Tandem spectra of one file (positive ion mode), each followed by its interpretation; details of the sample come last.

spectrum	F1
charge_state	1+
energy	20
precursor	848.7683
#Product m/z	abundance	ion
109.1036	33
121.1047	35
123.1184	41	C9H15+
133.1069	32
221.2290	23
239.2309	52
240.2452	35
245.2199	43
263.2364	47	C18H31O+
263.2497	62
295.1178	21
548.4738	101
549.4765	44
551.4328	29
551.4995	365	C35H67O4+
552.5073	194
553.5236	49	C35H69O4+
575.4337	51
575.5009	999	C37H67O4+
575.6425	94	C41H83+
576.5080	364
576.5547	49
577.3505	24
577.5125	161
578.5090	41	C36H68NO4+
579.5278	22
711.4414	29
831.7321	22
848.7726	170	C53H102NO6+ (precursor)
-> Level 3: TG 50:2 | C53H98O6 | [M+NH4]+. Sum composition; the individual chains are not resolved. It comes off at 512 s.

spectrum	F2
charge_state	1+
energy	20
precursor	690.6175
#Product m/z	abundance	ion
109.1009	167	C8H13+
111.1121	75
119.0888	67
121.1025	226
123.1173	305	C9H15+
135.1164	175	C10H15+
137.1338	152	C10H17+
139.1512	102
139.1595	81
147.1180	84	C11H15+
149.1324	179	C11H17+
151.1491	69	C11H19+
159.1123	67
159.1217	79
161.1262	69
164.1433	111	C11H18N+
175.1455	178
187.1532	85
203.1873	105
217.1907	69
229.1849	69
233.2319	131
243.2184	66
257.2360	141
279.2325	109	C18H31O2+
283.2332	85
283.2499	85
297.2628	163
313.2877	238	C23H37+
314.2962	69
395.3686	999	C29H47+
395.3905	112	C26H51O2+
396.3436	163
396.3648	115	C28H46N+
396.3893	72
575.5020	175
-> Ion C47H80NO2+, likely [M+NH4]+ of C47H76O2; structure open. It comes off at 521 s.
Chance of each structure for C47H76O2 [M+NH4]+: CC=C(CCC(C)C1CCC2C3CC=C4CC(OC(=O)CCCCCCCC=CCC=CCC=CCC)CCC4(C)C3CCC12C)C(C)C (in silico), p=0.17; not listed, p=0.83

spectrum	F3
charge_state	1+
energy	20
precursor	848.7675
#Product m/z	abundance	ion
109.1031	22
121.0982	25
137.1325	28
189.1709	44
239.2409	42
257.2308	36
280.2661	21
313.2718	34
319.2626	21
415.3503	21
548.4710	21
549.4841	41	C35H65O4+
549.5048	33
550.4824	51	C34H64NO4+
551.4990	392	C35H67O4+
552.5093	70
553.4988	33
575.3597	22
575.4999	999	C37H67O4+
576.3790	132
576.5025	287
577.5038	59
603.5327	21
741.2961	38
802.3738	36
848.7562	70
-> Ion formula C53H102NO6+; adduct and structure open. Likely class: Glycerolipids. It comes off at 513 s.

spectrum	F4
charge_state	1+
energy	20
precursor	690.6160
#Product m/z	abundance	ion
109.0994	221	C8H13+
110.1052	68
123.1122	138
123.1207	215
133.1013	66	C10H13+
137.1297	70
137.1370	66
147.1124	71
147.1198	169
149.1329	349	C11H17+
150.1384	71
159.1165	150	C12H15+
161.1312	235	C12H17+
161.1381	118
163.1434	79
177.1683	76
189.1654	114	C14H21+
201.1629	103	C15H21+
215.1853	75
217.1921	68
227.1760	77
231.2040	65
255.2047	123
255.2223	75
257.2139	274
257.2318	101
271.2484	78
279.2281	134
297.2587	117	C22H33+
311.2778	69
313.2957	80
395.3658	999	C29H47+
395.3798	433
396.3651	243	C28H46N+
397.3789	281	C29H49+
575.4973	110
-> Ion formula C47H80NO2+; adduct and structure open. Likely class: Steroids and steroid derivatives. It comes off at 517 s.

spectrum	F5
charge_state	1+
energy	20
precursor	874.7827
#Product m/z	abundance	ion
109.1069	48
121.0987	30
123.1138	49
123.1260	57
135.1218	82
151.1493	23
151.1587	25
217.1991	27
239.2397	95
245.2237	33
247.2432	33
263.2253	22
265.2547	48	C18H33O+
266.1884	25
563.5037	22
574.4814	25
575.4974	999	C37H67O4+
575.5215	406	C34H71O6+
576.5139	503
577.5013	323
577.5251	842	C37H69O4+
578.5193	252	C36H68NO4+
578.5432	82
579.5306	23
599.4941	37
601.4920	234
601.5236	835	C39H69O4+
602.5240	463
603.5066	192
603.5519	57	C36H75O6+
604.5163	31
774.6398	91
857.7318	59
857.7643	61	C55H101O6+
858.7619	108	C54H100NO6+
874.7859	564	C55H104NO6+ (precursor)
-> Ion formula C55H104NO6+; adduct and structure open. Likely class: Glycerolipids. It comes off at 515 s.

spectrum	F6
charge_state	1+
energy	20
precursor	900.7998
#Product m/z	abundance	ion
109.1033	59
133.1030	32
137.0828	30
137.1322	53	C10H17+
149.1323	42	C11H17+
243.2155	59
261.2239	111	C18H29O+
265.2478	34
267.2708	144	C18H35O+
317.2477	94	C21H33O2+
341.2893	37
573.4904	78	C37H65O4+
588.1740	31
599.5027	600	C39H67O4+
600.5007	299	C38H66NO4+
600.5290	137	C39H70NO3+
601.4453	45
601.5165	999	C39H69O4+
601.5477	192
602.5198	382
602.5396	119	C35H72NO6+
603.5229	361
604.5273	95
604.5584	76
605.4023	79
605.5351	224
605.5602	411
605.6007	30
606.5432	225	C38H72NO4+
606.5692	55
607.5491	38
613.3972	37
627.5448	147
883.7793	143	C57H103O6+
884.8000	53
900.8021	425	C57H106NO6+ (precursor)
-> Ion formula C57H106NO6+; adduct and structure open. Likely class: Glycerolipids. It comes off at 523 s.

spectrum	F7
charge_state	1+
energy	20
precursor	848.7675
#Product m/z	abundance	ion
147.1162	24
163.1452	33
221.2247	24
239.2346	44	C16H31O+
264.2284	107
313.2730	23
549.4763	76
550.4773	22
551.4871	227
551.5147	236
552.4901	40
552.5100	62
553.5298	23
575.4979	999	C37H67O4+
576.2044	53
576.4957	306	C36H66NO4+
576.5206	295	C33H70NO6+
576.6824	34
577.4901	56
577.5299	52
603.5299	70	C39H71O4+
848.7737	127	C53H102NO6+ (precursor)
-> Ion formula C53H102NO6+; adduct and structure open. Likely class: Glycerolipids. It comes off at 513 s.

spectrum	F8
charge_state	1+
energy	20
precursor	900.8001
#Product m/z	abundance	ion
123.1175	84	C9H15+
135.1163	62	C10H15+
137.1187	253
148.1199	60
149.1306	69
243.2085	75	C18H27+
243.2243	56
261.2209	116	C18H29O+
262.2149	98	C17H28NO+
265.2461	167
317.2505	63	C21H33O2+
339.2926	123
599.3354	63
599.4824	260
599.5062	999	C39H67O4+
600.5095	522
601.4927	370
601.5209	800	C39H69O4+
601.5668	51
602.5219	337
602.5416	123	C35H72NO6+
603.5281	197	C39H71O4+
603.5551	104	C36H75O6+
604.5296	98
605.1725	47
605.5250	341
605.5569	631	C39H73O4+
606.5397	232	C38H72NO4+
607.5547	84
627.5441	69
865.7526	154
867.7476	119
883.7573	239
883.7829	110	C57H103O6+
884.7722	48	C56H102NO6+
900.8065	356	C57H106NO6+ (precursor)
-> Ion formula C57H106NO6+; adduct and structure open. Likely class: Glycerolipids. It comes off at 524 s.

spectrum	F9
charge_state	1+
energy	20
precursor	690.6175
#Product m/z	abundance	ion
107.0811	160
109.0901	235
109.0994	243	C8H13+
121.1037	99
123.1171	250	C9H15+
125.1372	129
133.1045	131
135.1183	193	C10H15+
137.1316	243	C10H17+
147.1189	210
149.1339	109	C11H17+
150.1375	144
161.1330	248	C12H17+
163.1477	132	C12H19+
173.1343	143	C13H17+
175.1465	100	C13H19+
175.1564	90
201.1661	93	C15H21+
203.1849	164
215.1757	126
229.1845	90
229.2001	85
255.2134	79	C19H27+
257.2323	97
258.2293	82
269.2262	81	C20H29+
279.2350	128	C18H31O2+
297.2625	95
339.3071	85	C25H39+
395.3542	287
395.3705	999	C29H47+
396.3708	389
574.4758	78
575.4764	130	C40H63O2+
576.4884	207
673.6084	117
-> Ion formula C47H80NO2+; adduct and structure open. Likely class: Steroids and steroid derivatives. It comes off at 518 s.

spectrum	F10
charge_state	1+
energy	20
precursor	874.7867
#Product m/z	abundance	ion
112.1175	23
121.0959	52
125.0925	31
137.1326	59	C10H17+
175.1510	21
239.2296	30
245.2410	35
263.2373	49	C18H31O+
265.2483	35
265.2632	47
306.2447	41	C19H32NO2+
313.2715	94	C19H37O3+
321.2834	26
337.2631	30
339.2870	24
340.3060	22
438.0378	28
501.4696	73	C34H61O2+
566.5649	58	C40H72N+
574.4779	51	C36H64NO4+
575.5032	999	C37H67O4+
576.5057	636
577.5218	842	C37H69O4+
577.5701	26
578.5245	331
579.5315	77	C37H71O4+
601.4619	36
601.5202	847	C39H69O4+
602.5175	467	C38H68NO4+
603.5317	127	C39H71O4+
604.5383	22
604.5624	28
857.7757	68
858.7095	47
859.1813	27
874.7798	275	C55H104NO6+ (precursor)
-> Ion formula C55H104NO6+; adduct and structure open. Likely class: Glycerolipids. It comes off at 516 s.

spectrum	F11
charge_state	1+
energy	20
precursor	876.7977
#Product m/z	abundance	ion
109.1050	76
121.1098	34
151.1339	51
151.1463	20
239.2225	22
239.2337	37
247.2318	41
265.2469	27
265.2664	48
313.2484	26
577.5126	999	C37H69O4+
578.4199	32
578.4551	24
578.5151	494
578.5450	90	C37H72NO3+
578.5750	34
579.5173	78
592.1913	43
603.4675	23
603.5307	533	C39H71O4+
604.5522	223	C35H74NO6+
859.7099	21
-> Ion formula C55H106NO6+; adduct and structure open. Likely class: Glycerolipids. It comes off at 534 s.

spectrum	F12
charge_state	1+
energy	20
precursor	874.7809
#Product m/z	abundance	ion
107.0485	27
107.0815	37
107.0876	38
109.0997	52	C8H13+
121.1007	42
121.1071	48
123.1145	41
138.1425	49
239.2292	30
261.2283	88
263.2289	81
265.2555	60	C18H33O+
266.2136	45	C16H28NO2+
337.2848	29
339.2800	29
405.2797	52	C28H37O2+
551.5100	29
573.5080	30
575.4776	391
575.5029	361	C37H67O4+
575.5266	288	C34H71O6+
576.4866	115
576.5062	296
577.0049	32
577.5131	828	C37H69O4+
578.5242	247
579.5087	82
579.5393	68	C37H71O4+
601.4561	35
601.5157	999	C39H69O4+
602.5222	573
603.5100	48
603.5437	61
857.7849	38
858.7935	41
874.7891	354	C55H104NO6+ (precursor)
-> Lipid: TG 52:3 (C55H100O6, [M+NH4]+). It comes off at 517 s.

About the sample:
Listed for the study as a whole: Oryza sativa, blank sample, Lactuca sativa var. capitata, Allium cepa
MS platform: Waters Xevo G2 Q-Tof
Sample: tissue: leaf, stem; organism: Momordica charantia var. pavel; growth med: soil (promix and vermiculite); cultivar: Hakujugemu
Dataset: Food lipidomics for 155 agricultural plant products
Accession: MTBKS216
